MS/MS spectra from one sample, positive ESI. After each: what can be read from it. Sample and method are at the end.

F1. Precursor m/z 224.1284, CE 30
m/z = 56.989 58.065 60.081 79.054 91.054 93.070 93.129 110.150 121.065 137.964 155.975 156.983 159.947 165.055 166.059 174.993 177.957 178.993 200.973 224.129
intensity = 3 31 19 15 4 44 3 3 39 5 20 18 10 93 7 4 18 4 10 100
assignment = - [C3H8N+] [C3H10N+] [C6H7+] [C7H7+] [C7H9+] - - [C8H9O+] - - - - [C9H9O3+] - - - - - [C12H18NO3+ (precursor)]
ID: Composition C12H18NO3+; not identified further. Retention 1.6 min.

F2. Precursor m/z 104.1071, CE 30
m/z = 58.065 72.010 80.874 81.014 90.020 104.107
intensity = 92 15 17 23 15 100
assignment = [C3H8N+] - - - - [C5H14NO+ (precursor)]
ID: Composition C5H14NO+; not identified further. Retention 2.2 min.

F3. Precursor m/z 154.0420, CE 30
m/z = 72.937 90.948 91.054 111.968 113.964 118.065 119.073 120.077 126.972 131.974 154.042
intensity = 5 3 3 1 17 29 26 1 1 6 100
assignment = - - [C7H7+] - - [C8H8N+] [C8H9N+•] - - - [C8H9ClN+ (precursor)]
ID: Composition C8H9ClN+; not identified further. May be an in-source fragment. Retention 2.2 min.

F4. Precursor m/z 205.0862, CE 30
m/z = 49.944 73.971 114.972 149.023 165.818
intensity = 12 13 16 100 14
assignment = - - - [C8H5O3+] -
ID: Composition C12H13O3+; not identified further. Retention 2.4 min.
Possible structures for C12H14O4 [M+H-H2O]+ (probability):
- Monobutyl phthalate, CCCCOC(=O)c1ccccc1C(=O)O (10%)
- none of these (90%)

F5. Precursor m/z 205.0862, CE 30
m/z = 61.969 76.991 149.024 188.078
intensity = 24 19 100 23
assignment = - - [C8H5O3+] -
ID: Composition C12H13O3+; not identified further. Retention 2.9 min.
Possible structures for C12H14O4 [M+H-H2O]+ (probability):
- Monobutyl phthalate, CCCCOC(=O)c1ccccc1C(=O)O (12%)
- none of these (88%)

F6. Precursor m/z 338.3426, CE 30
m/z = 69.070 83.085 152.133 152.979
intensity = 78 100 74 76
assignment = [C5H9+] [C6H11+] - -
ID: Composition C22H44NO+; not identified further. Retention 3.0 min.
Possible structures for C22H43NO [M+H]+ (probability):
- 4-[(Z)-octadec-9-enyl]morpholine, CCCCCCCCC=CCCCCCCCCN1CCOCC1 (10%)
- none of these (90%)

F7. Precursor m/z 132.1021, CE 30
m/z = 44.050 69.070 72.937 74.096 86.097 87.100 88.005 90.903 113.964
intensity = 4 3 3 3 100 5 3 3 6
assignment = [C2H6N+] - - - [C5H12N+] - - - -
ID: Ion C6H14NO2+, likely [M+H]+ of C6H13NO2; structure open. Likely class: Carboxylic acids and derivatives. Retention 3.2 min.
Possible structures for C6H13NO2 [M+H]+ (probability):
- 2-(propylamino)propanoic acid, CCCNC(C)C(=O)O (5%)
- Leucine, CC(C)CC(N)C(=O)O (5%)
- none of these (90%)

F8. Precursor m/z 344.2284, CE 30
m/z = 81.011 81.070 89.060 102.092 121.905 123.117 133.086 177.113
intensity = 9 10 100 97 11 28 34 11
assignment = - [C6H9+] [C4H9O2+] - - [C9H15+] [C6H13O3+] [C8H17O4+]
ID: Composition C14H34NO8+; not identified further. Likely class: Organooxygen compounds. Retention 3.4 min.

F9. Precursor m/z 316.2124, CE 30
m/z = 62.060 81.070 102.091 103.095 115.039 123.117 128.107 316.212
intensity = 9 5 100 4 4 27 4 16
assignment = [C2H8NO+] [C6H9+] [C5H12NO+] - - [C9H15+] [C7H14NO+] [C16H30NO5+ (precursor)]
ID: Ion C16H30NO5+, likely [M+H]+ of C16H29NO5; structure open. Likely class: Fatty Acyls. Retention 3.4 min.
Possible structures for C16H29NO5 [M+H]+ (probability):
- COC(=O)CCC(=O)OCCN1C(C)(C)CC(O)CC1(C)C (11%)
- CC1(C)CC(OC(=O)CCCC(=O)O)CC(C)(C)N1CCO (in silico) (3%)
- COC(=O)CCC(=O)OC1CC(C)(C)N(CCO)C(C)(C)C1 (in silico) (3%)
- none of these (83%)

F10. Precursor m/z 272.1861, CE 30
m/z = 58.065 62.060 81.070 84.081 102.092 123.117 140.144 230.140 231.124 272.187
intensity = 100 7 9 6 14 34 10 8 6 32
assignment = [C3H8N+] [C2H8NO+] [C6H9+] [C5H10N+] [C5H12NO+] [C9H15+] [C9H18N+] [C11H20NO4+] - [C14H26NO4+ (precursor)]
ID: Ion C14H26NO4+, likely [M+H]+ of C14H25NO4; structure open. Likely class: Fatty Acyls. Retention 3.6 min.
Possible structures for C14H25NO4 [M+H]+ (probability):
- COC(=O)CCC(=O)OC1CC(C)(C)NC(C)(C)C1 (25%)
- CC1(C)CC(OC(=O)CCCC(=O)O)CC(C)(C)N1 (23%)
- CC(CC(=O)OC1CC(C)(C)NC(C)(C)C1)C(=O)O (4%)
- none of these (48%)

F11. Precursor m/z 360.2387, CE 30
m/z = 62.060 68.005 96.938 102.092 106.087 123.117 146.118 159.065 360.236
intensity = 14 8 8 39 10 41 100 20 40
assignment = [C2H8NO+] - - [C5H12NO+] [C4H12NO2+] [C9H15+] [C7H16NO2+] [C7H11O4+] [C18H34NO6+ (precursor)]
ID: Composition C18H34NO6+; not identified further. Retention 3.7 min.

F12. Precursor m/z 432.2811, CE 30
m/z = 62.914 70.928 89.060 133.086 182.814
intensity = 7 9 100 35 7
assignment = - - [C4H9O2+] [C6H13O3+] -
ID: Composition C18H42NO10+; not identified further. Retention 3.7 min.

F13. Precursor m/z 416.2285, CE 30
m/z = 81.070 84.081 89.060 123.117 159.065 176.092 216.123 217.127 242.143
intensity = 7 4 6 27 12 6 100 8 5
assignment = [C6H9+] [C5H10N+] [C4H9O2+] [C9H15+] [C7H11O4+] [C7H14NO4+] [C10H18NO4+] - -
ID: Best ion formula, uncertain: C20H34NO8+. Retention 3.8 min.

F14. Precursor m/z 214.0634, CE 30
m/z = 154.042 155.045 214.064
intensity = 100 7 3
assignment = [C8H9ClN+] - [C10H13ClNO2+ (precursor)]
ID: Ion C10H13ClNO2+, likely [M+H]+ of C10H12ClNO2; structure open. Retention 3.8 min.

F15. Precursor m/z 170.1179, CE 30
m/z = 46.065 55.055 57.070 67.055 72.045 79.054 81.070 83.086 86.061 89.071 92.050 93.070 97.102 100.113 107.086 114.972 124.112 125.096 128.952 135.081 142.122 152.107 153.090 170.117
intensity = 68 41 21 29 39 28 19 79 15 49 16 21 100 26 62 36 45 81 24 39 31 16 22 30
assignment = [C2H8N+] [C4H7+] [C4H9+] [C5H7+] [C3H6NO+] [C6H7+] [C6H9+] [C6H11+] [C4H8NO+] - [C6H6N+] [C7H9+] [C7H13+] [C6H14N+] [C8H11+] - [C8H14N+] [C8H13O+] - [C9H11O+] [C8H16NO+] [C9H14NO+] [C9H13O2+] [C9H16NO2+ (precursor)]
ID: Composition C9H16NO2+; not identified further. Retention 3.9 min.

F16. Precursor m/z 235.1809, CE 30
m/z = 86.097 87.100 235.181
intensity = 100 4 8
assignment = [C5H12N+] - [C14H23N2O+ (precursor)]
ID: Ion C14H23N2O+, likely [M+H]+ of C14H22N2O; structure open. Retention 3.9 min.

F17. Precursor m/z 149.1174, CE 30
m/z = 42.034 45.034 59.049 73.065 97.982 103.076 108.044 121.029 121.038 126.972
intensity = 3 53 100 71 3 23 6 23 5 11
assignment = - [C2H5O+] [C3H7O+] [C4H9O+] - [C5H11O2+] - - - -
ID: Ion C7H17O3+, likely [M+H]+ of C7H16O3; structure open. Likely class: Organooxygen compounds. Retention 3.9 min.
Possible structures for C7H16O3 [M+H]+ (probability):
- 1-ethoxy-2-(2-methoxyethoxy)ethane, CCOCCOCCOC (46%)
- none of these (54%)

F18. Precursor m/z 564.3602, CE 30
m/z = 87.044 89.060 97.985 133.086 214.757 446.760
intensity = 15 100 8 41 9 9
assignment = [C4H7O2+] [C4H9O2+ (*CCOCCO)] - [C6H13O3+ (*CCOCCOCCO)] - -
ID: C24H50O13, seen as [M+NH4]+; assigned to dodecaethylene glycol, OCCOCCOCCOCCOCCOCCOCCOCCOCCOCCOCCOCCO. Likely class: Organooxygen compounds. Retention 3.9 min.
Possible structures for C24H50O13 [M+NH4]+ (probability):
- dodecaethylene glycol, OCCOCCOCCOCCOCCOCCOCCOCCOCCOCCOCCOCCO (94%)
- none of these (6%)

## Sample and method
Mass spectrometer: Thermo Orbitrap Exploris 120
Method: positive ion mode
Group: psychrophile
Strain: isolate B61
Material: sterilized milk culture
Treatment: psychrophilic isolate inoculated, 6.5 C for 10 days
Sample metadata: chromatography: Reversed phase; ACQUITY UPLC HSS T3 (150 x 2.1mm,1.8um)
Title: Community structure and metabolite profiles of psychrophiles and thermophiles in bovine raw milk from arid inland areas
